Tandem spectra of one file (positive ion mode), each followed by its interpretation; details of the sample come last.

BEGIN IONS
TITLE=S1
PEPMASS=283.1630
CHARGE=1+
74.0962 97 C4H12N+
100.1118 37
140.0680 767 C5H11NNaO2+
166.0837 999 C7H13NNaO2+
283.1629 38 precursor
END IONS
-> The ion is C12H24N2NaO4+. Another ion of the same compound would help confirm this. tR 6.7 min. Collision energy 35.

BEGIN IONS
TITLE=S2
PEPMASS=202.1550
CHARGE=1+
58.0649 81 C3H8N+
84.0805 75 C5H10N+
144.1015 999 C7H14NO2+ (C2H6N2 lost)
END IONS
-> The ion is C9H20N3O2+. tR 6.7 min. Collision energy 35.

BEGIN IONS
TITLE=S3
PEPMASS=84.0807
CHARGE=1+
41.0384 14
42.0337 400 C2H4N+ (C3H6 lost)
43.0177 88
43.0370 25
55.0540 17 C4H7+ (CH3N lost)
56.0492 20 C3H6N+ (C2H4 lost)
67.0540 16 C5H7+ (NH3 lost)
68.0492 13
69.0570 24
82.0648 97
84.0805 999 precursor
END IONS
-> Best ion formula, uncertain: C5H10N+. tR 6.7 min. Collision energy 35.

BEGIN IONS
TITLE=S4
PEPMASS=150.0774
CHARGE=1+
56.0492 999 C3H6N+ (C3H2N4 lost)
61.0104 762
74.0234 49
74.0597 41
87.0260 75
102.0545 79
104.0525 206
133.0313 94
150.0770 84 precursor
END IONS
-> The ion is C6H8N5+. Possibly formed in the source. tR 7.1 min. Collision energy 35.

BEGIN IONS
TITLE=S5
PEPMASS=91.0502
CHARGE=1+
45.0445 459
47.0126 142 CH3O2+ (CH4N2 lost)
71.0045 47
73.0393 999 C2H5N2O+ (H2O lost)
91.0499 536 precursor
91.0535 97
END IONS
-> Likely formula C2H6N2O2 ([M+H]+, ion C2H7N2O2+). tR 7.2 min. Collision energy 35.
Possible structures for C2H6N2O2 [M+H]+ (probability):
  0.10 2-hydrazinylacetic acid, NNCC(=O)O
  0.04 2,2-dihydroxyethanimidamide, N=C(N)C(O)O
  0.86 other

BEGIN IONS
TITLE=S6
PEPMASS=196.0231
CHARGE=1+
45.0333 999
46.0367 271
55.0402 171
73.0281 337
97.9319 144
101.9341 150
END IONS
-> Likely formula C4H7N5O2 ([M+K]+, ion C4H7KN5O2+). Another ion of the same compound would help confirm this. tR 7.3 min. Collision energy 35.

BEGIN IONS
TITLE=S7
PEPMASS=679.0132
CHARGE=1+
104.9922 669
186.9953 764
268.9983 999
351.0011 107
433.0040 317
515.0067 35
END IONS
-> Unknown. tR 7.3 min. Collision energy 35.

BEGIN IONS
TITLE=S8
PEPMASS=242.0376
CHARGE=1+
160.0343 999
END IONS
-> Unassigned. tR 7.3 min. Collision energy 35.

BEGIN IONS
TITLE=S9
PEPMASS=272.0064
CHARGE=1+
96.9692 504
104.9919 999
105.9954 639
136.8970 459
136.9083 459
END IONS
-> Unknown. tR 7.4 min. Collision energy 35.

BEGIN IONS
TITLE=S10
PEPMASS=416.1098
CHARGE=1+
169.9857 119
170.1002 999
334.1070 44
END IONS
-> No confident match or formula. tR 7.4 min. Collision energy 35.

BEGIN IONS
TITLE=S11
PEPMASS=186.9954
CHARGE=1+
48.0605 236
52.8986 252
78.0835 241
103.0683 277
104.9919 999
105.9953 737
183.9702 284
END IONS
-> No annotation. tR 7.4 min. Collision energy 35.

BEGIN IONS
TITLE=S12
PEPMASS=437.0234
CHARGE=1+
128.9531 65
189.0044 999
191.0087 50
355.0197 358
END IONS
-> Unknown. tR 7.6 min. Collision energy 35.

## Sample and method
Species: Homo sapiens
Acquired on: Thermo Orbitrap Fusion Lumos Tribrid
Treatment: CD19 CAR T cell therapy
Time: day 28 after CAR T infusion
Material: bone marrow serum
Method: HILIC positive
Clinical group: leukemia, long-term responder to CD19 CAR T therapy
Sample: outcome: Long-term responders
Data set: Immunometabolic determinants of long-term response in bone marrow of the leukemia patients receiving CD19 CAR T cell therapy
